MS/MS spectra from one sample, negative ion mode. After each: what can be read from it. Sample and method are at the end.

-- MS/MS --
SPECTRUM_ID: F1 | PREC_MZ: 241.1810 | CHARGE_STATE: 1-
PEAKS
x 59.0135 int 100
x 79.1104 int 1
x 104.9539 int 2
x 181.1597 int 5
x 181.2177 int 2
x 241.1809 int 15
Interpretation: Likely formula C14H26O3 ([M-H]-, ion C14H25O3-). (p = 0.99). Retention time: 620 s. Energy setting: 35.
Fragment ions: m/z 59.0135 C2H3O2- | m/z 181.1597 C12H21O- (loss of C2H4O2) | m/z 241.1809 C14H25O3- precursor

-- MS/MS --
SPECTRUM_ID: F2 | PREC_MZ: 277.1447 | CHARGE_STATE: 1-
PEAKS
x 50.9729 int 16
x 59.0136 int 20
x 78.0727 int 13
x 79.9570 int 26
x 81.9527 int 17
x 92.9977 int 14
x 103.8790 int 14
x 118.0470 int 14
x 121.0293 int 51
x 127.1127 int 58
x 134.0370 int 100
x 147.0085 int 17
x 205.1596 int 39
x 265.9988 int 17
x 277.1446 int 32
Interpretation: Likely formula C16H22O4 ([M-H]-, ion C16H21O4-). Likely class: Benzene and substituted derivatives. (p = 0.96). Retention time: 612 s. Energy setting: 35.
Fragment ions: m/z 59.0136 C2H3O2- | m/z 121.0293 C7H5O2- | m/z 127.1127 C8H15O- | m/z 134.0370 C8H6O2-• | m/z 205.1596 C14H21O- (loss of C2O3) | m/z 277.1446 C16H21O4- precursor
Ranked candidates for C16H22O4 [M-H]-: Octyl hydrogen phthalate, CCCCCCCCOC(=O)c1ccccc1C(=O)O 0.21 | MEHP, CCCCC(CC)COC(=O)c1ccccc1C(=O)O 0.16 | something else 0.63

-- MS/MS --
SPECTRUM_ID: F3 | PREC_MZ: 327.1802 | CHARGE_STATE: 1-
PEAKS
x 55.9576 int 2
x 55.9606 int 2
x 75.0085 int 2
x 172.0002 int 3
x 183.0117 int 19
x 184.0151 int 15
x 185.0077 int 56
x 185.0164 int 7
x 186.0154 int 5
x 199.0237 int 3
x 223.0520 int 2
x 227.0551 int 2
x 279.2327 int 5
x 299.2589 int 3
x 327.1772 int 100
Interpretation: Unassigned. Retention time: 651 s. Energy setting: 35.

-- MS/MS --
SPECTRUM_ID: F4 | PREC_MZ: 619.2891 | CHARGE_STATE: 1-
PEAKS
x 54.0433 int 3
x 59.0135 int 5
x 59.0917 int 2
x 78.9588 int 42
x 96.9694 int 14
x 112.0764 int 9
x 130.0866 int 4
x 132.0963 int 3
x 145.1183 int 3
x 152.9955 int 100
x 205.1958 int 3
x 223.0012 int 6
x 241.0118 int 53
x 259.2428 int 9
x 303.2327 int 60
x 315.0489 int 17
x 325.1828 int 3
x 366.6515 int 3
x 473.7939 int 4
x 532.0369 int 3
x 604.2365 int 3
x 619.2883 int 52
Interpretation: lysophosphatidylinositol; LPI 20:4; C29H49O12P; [M-H]-. Retention time: 623 s. Energy setting: 35.
Fragment ions: m/z 59.0135 C2H3O2- | m/z 78.9588 O3P- | m/z 96.9694 H2O4P- | m/z 152.9955 C3H6O5P- | m/z 223.0012 C6H8O7P- | m/z 241.0118 C6H10O8P- | m/z 259.2428 C19H31- | m/z 303.2327 C20H31O2- | m/z 315.0489 C9H16O10P- | m/z 619.2883 C29H48O12P- precursor

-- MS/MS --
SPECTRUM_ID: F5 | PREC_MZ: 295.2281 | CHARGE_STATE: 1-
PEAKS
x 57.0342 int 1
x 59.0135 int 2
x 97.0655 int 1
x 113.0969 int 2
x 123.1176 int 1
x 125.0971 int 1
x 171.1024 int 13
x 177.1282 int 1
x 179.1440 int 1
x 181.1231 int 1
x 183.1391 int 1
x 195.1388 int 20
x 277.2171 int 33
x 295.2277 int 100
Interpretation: Composition C18H31O3-; not identified further. Likely class: Fatty Acyls. (p = 1.00). Retention time: 624 s. Energy setting: 35.
Fragment ions: m/z 59.0135 C2H3O2- | m/z 113.0969 C7H13O- | m/z 171.1024 C9H15O3- | m/z 195.1388 C12H19O2- | m/z 277.2171 C18H29O2- (loss of H2O) | m/z 295.2277 C18H31O3- precursor

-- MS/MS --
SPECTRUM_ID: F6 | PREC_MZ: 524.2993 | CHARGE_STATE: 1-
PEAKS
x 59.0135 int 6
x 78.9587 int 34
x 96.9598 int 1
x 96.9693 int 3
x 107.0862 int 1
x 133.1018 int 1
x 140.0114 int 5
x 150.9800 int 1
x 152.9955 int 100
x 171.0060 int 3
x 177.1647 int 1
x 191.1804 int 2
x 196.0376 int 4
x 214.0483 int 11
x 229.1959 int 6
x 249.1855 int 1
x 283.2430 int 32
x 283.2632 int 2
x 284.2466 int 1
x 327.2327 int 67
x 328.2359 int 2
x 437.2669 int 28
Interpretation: Composition C24H47NO9P-; not identified further. Likely class: Glycerophospholipids. (p = 1.00). Retention time: 644 s. Energy setting: 35.
Fragment ions: m/z 59.0135 C2H3O2- | m/z 78.9587 O3P- | m/z 140.0114 C2H7NO4P- | m/z 152.9955 C3H6O5P- | m/z 214.0483 C5H13NO6P- | m/z 229.1959 C17H25- | m/z 283.2430 C21H31- | m/z 327.2327 C22H31O2- | m/z 437.2669 C21H42O7P- (loss of C3H5NO2)

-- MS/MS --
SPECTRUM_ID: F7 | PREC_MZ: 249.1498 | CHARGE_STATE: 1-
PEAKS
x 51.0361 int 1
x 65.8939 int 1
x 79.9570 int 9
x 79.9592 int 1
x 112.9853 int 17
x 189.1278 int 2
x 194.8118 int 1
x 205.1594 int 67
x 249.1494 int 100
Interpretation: Likely formula C15H22O3 ([M-H]-, ion C15H21O3-). (p = 0.99). Retention time: 662 s. Energy setting: 35.
Fragment ions: m/z 205.1594 C14H21O- (loss of CO2) | m/z 249.1494 C15H21O3- precursor
Ranked candidates for C15H22O3 [M-H]-: 3,5-Di-Tert-Butyl-4-Hydroxybenzoic Acid, CC(C)(C)c1cc(C(=O)O)cc(C(C)(C)C)c1O 0.24 | 3,5-ditert-butyl-2-hydroxybenzoic acid, CC(C)(C)c1cc(C(=O)O)c(O)c(C(C)(C)C)c1 0.06 | something else 0.70

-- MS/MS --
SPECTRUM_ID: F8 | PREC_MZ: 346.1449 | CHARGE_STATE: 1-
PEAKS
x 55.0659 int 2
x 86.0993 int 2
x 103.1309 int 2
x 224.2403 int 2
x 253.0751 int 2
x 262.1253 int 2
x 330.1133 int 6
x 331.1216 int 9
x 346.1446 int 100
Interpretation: Composition C22H20NO3-; not identified further. (p = 0.93). Retention time: 629 s. Energy setting: 35.
Fragment ions: m/z 330.1133 C21H16NO3- (loss of CH4) | m/z 331.1216 C21H17NO3-• | m/z 346.1446 C22H20NO3- precursor

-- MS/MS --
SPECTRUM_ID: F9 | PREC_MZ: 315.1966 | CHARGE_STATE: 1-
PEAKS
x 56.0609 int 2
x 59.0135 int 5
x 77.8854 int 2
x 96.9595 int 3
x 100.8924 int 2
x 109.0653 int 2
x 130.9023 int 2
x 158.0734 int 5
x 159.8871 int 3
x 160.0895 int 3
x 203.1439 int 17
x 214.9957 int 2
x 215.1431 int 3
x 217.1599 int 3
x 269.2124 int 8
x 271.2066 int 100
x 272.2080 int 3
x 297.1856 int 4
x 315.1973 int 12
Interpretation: Neutral formula C20H28O3 ([M-H]-); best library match 15-deoxy-PGJ2, SMILES CCCCCC=CC=C1C(=O)C=CC1CC=CCCCC(=O)O. Alternative with the same formula: CCCCC=CC=CC1=C(C=CCCCCC(=O)O)CCC1=O. Compound class: Fatty Acyls. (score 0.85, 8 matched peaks). Retention time: 613 s. Energy setting: 35.
Fragment ions: m/z 59.0135 C2H3O2- | m/z 109.0653 C7H9O- | m/z 203.1439 C14H19O- | m/z 215.1431 C15H19O- | m/z 217.1599 C15H21O- (loss of C5H6O2) | m/z 271.2066 C19H27O- (loss of CO2) | m/z 297.1856 C20H25O2- (loss of H2O) | m/z 315.1973 C20H27O3- precursor

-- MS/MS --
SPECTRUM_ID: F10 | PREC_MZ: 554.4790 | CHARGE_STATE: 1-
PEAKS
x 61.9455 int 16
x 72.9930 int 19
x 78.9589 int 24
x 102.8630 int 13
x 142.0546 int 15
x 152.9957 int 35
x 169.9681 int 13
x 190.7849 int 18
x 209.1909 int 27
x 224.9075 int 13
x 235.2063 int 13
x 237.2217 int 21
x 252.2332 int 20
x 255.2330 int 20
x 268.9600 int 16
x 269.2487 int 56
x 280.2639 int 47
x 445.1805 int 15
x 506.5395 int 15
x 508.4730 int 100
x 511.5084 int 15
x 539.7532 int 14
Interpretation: Composition C33H64NO5-; not identified further. Likely class: Sphingolipids. (p = 0.98). Retention time: 669 s. Energy setting: 35.
Fragment ions: m/z 72.9930 C2HO3- | m/z 209.1909 C14H25O- | m/z 235.2063 C16H27O- | m/z 237.2217 C16H29O- | m/z 252.2332 C16H30NO- | m/z 255.2330 C16H31O2- | m/z 269.2487 C17H33O2- | m/z 280.2639 C18H34NO- | m/z 508.4730 C32H62NO3- (loss of CH2O2)

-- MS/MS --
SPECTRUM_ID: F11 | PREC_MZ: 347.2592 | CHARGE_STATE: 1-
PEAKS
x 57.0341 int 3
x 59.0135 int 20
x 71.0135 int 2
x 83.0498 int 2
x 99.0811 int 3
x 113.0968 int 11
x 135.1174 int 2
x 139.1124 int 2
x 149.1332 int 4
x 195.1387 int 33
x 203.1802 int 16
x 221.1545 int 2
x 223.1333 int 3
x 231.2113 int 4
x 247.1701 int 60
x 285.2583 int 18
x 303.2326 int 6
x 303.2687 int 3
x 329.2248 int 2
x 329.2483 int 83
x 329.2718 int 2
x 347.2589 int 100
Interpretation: Composition C22H35O3-; not identified further. Likely class: Fatty Acyls. (p = 1.00). Retention time: 652 s. Energy setting: 35.
Fragment ions: m/z 57.0341 C3H5O- | m/z 59.0135 C2H3O2- | m/z 113.0968 C7H13O- | m/z 149.1332 C11H17- | m/z 195.1387 C12H19O2- | m/z 203.1802 C15H23- | m/z 231.2113 C17H27- | m/z 247.1701 C16H23O2- | m/z 285.2583 C21H33- (loss of CH2O3) | m/z 303.2326 C20H31O2- (loss of C2H4O) | m/z 329.2483 C22H33O2- (loss of H2O) | m/z 347.2589 C22H35O3- precursor

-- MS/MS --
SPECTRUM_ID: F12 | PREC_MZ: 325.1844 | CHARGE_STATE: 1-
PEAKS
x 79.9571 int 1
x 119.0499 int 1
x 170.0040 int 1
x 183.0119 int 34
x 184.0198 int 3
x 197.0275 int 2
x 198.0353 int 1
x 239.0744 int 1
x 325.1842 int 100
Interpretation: Composition C18H29O3S-; not identified further. Likely class: Benzene and substituted derivatives. (p = 1.00). Retention time: 650 s. Energy setting: 35.
Fragment ions: m/z 183.0119 C8H7O3S- | m/z 197.0275 C9H9O3S- | m/z 325.1842 C18H29O3S- precursor

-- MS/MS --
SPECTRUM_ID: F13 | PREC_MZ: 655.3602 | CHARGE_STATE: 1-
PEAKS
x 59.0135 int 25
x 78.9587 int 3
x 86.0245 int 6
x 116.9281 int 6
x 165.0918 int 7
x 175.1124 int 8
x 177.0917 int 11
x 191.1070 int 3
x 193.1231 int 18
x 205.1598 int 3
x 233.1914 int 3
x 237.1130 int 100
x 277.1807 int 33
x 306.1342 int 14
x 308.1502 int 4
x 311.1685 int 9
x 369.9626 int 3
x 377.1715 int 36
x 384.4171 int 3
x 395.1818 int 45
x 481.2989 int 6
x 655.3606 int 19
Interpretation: Composition C36H51N2O9-; not identified further. Likely class: Carboxylic acids and derivatives. (p = 0.91). Retention time: 635 s. Energy setting: 35.
Fragment ions: m/z 59.0135 C2H3O2- | m/z 86.0245 C3H4NO2- | m/z 165.0918 C10H13O2- | m/z 175.1124 C12H15O- | m/z 177.0917 C11H13O2- | m/z 193.1231 C12H17O2- | m/z 237.1130 C13H17O4- | m/z 277.1807 C17H25O3- | m/z 306.1342 C16H20NO5- | m/z 377.1715 C19H25N2O6- | m/z 395.1818 C19H27N2O7- | m/z 655.3606 C36H51N2O9- precursor

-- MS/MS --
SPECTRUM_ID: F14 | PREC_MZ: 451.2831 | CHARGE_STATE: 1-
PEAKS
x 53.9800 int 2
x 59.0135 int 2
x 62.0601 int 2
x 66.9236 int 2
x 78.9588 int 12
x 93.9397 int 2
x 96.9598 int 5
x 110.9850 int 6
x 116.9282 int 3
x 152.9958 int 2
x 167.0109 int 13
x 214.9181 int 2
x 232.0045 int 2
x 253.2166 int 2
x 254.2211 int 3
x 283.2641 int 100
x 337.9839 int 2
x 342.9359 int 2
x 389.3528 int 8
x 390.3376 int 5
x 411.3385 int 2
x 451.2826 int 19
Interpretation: Likely formula C22H45O7P ([M-H]-, ion C22H44O7P-). Likely class: Glycerophospholipids. (p = 0.96). Retention time: 617 s. Energy setting: 35.
Fragment ions: m/z 78.9588 O3P- | m/z 110.9850 CH4O4P- | m/z 167.0109 C4H8O5P- | m/z 283.2641 C18H35O2- | m/z 451.2826 C22H44O7P- precursor
Ranked candidates for C22H45O7P [M-H]-: CCCCCCCCCCCCCCCCCC(=O)OCC(O)COP(=O)(O)OC 0.30 | CCCCCCCCCCCCCCCCCC(=O)OC(CO)COP(=O)(O)OC (in silico) 0.03 | something else 0.67

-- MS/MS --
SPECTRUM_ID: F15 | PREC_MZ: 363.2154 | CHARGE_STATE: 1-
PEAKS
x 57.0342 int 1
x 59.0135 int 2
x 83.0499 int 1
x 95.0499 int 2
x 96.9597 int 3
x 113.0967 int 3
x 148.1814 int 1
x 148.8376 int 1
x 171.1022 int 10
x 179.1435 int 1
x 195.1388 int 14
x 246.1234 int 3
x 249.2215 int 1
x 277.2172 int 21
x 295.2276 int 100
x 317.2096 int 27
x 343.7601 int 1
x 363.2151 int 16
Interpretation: Composition C19H32NaO5-; not identified further. Likely class: Fatty Acyls. This ion alone may not settle the call. (p = 0.98). Retention time: 627 s. Energy setting: 35.
Fragment ions: m/z 171.1022 C9H15O3- | m/z 195.1388 C12H19O2- | m/z 277.2172 C18H29O2- (loss of CH3NaO3) | m/z 295.2276 C18H31O3- (loss of CHNaO2) | m/z 317.2096 C18H30NaO3- (loss of CH2O2) | m/z 363.2151 C19H32NaO5- precursor

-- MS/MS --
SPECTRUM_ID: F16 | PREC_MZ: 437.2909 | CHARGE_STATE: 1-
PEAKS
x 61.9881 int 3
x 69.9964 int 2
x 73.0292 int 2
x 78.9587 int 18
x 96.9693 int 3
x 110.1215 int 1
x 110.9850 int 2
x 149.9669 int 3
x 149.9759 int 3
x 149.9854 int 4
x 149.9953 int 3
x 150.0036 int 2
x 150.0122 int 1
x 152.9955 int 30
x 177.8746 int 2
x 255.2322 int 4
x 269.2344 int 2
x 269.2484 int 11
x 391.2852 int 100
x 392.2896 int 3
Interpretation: Composition C25H41O6-; not identified further. Likely class: Steroids and steroid derivatives. (p = 0.98). Retention time: 639 s. Energy setting: 35.
Fragment ions: m/z 269.2484 C17H33O2- | m/z 391.2852 C24H39O4- (loss of CH2O2)

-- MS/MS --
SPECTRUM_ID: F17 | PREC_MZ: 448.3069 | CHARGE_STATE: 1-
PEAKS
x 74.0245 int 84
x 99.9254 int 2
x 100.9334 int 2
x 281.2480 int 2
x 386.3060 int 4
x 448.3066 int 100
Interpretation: Glycoursodeoxycholic acid, CC(CCC(=O)NCC(=O)O)C1CCC2C3C(O)CC4CC(O)CCC4(C)C3CCC12C or a close isomer (C26H43NO5, [M-H]-). Likely class: Steroids and steroid derivatives. (p = 0.95). Retention time: 610 s. Energy setting: 35.
Fragment ions: m/z 74.0245 C2H4NO2- | m/z 386.3060 C25H40NO2- (loss of CH2O3) | m/z 448.3066 C26H42NO5- precursor
Ranked candidates for C26H43NO5 [M-H]-: glycodeoxycholic acid, CC(CCC(=O)NCC(=O)O)C1CCC2C3CCC4CC(O)CCC4(C)C3CC(O)C12C 0.30 | Glycoursodeoxycholic acid, CC(CCC(=O)NCC(=O)O)C1CCC2C3C(O)CC4CC(O)CCC4(C)C3CCC12C 0.10 | Glycohyodeoxycholic acid, CC(CCC(=O)NCC(=O)O)C1CCC2C3CC(O)C4CC(O)CCC4(C)C3CCC12C 0.07 | something else 0.53

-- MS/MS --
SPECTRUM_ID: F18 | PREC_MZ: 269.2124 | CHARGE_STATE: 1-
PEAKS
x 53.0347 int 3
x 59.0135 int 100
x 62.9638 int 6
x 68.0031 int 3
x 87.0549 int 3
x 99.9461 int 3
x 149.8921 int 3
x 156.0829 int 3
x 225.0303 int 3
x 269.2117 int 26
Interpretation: Composition C16H29O3-; not identified further. (p = 0.93). Retention time: 647 s. Energy setting: 35.
Fragment ions: m/z 59.0135 C2H3O2- | m/z 269.2117 C16H29O3- precursor

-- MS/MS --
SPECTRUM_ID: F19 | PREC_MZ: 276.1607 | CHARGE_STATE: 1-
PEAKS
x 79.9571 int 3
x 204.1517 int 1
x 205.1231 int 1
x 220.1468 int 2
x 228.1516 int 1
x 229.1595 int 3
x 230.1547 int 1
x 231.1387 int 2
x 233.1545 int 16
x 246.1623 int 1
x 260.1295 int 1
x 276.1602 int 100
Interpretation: Composition C16H22NO3-; not identified further. Likely class: Benzene and substituted derivatives. (p = 1.00). Retention time: 631 s. Energy setting: 35.
Fragment ions: m/z 205.1231 C13H17O2- (loss of C3H5NO) | m/z 220.1468 C14H20O2-• | m/z 230.1547 C15H20NO- (loss of CH2O2) | m/z 231.1387 C15H19O2- (loss of CH3NO) | m/z 233.1545 C15H21O2- (loss of HNCO) | m/z 276.1602 C16H22NO3- precursor

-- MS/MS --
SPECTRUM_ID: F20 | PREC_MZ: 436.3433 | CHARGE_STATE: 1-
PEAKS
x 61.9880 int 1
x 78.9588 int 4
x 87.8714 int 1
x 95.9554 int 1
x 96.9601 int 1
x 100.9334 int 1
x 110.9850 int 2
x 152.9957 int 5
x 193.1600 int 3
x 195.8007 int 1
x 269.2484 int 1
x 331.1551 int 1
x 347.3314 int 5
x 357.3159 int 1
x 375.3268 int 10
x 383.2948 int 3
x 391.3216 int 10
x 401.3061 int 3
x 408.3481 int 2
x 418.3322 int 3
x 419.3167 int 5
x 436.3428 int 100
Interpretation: Likely formula C26H47NO4 ([M-H]-, ion C26H46NO4-). (p = 0.74). Retention time: 650 s. Energy setting: 35.
Fragment ions: m/z 193.1600 C13H21O- | m/z 269.2484 C17H33O2- | m/z 347.3314 C24H43O- (loss of C2H3NO3) | m/z 357.3159 C25H41O- (loss of CH5NO3) | m/z 375.3268 C25H43O2- (loss of CH3NO2) | m/z 383.2948 C26H39O2- (loss of 2 H2O + NH3) | m/z 391.3216 C25H43O3- (loss of CH3NO) | m/z 401.3061 C26H41O3- (loss of H2O + NH3) | m/z 408.3481 C25H46NO3- (loss of CO) | m/z 418.3322 C26H44NO3- (loss of H2O) | m/z 419.3167 C26H43O4- (loss of NH3) | m/z 436.3428 C26H46NO4- precursor

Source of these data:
Organism: Homo sapiens
Acquired on: Thermo Fusion Tribrid Orbitrap
Run details: clinical group: ulcerative colitis; material: colon biopsy; treatment: before FMT-AID; sample source: Biopsy; chromatography: Reversed phase; ACQUITY UPLC CSH C18 (100 x 1 mm, 1.7 um); factor: Pre-FMT
Title: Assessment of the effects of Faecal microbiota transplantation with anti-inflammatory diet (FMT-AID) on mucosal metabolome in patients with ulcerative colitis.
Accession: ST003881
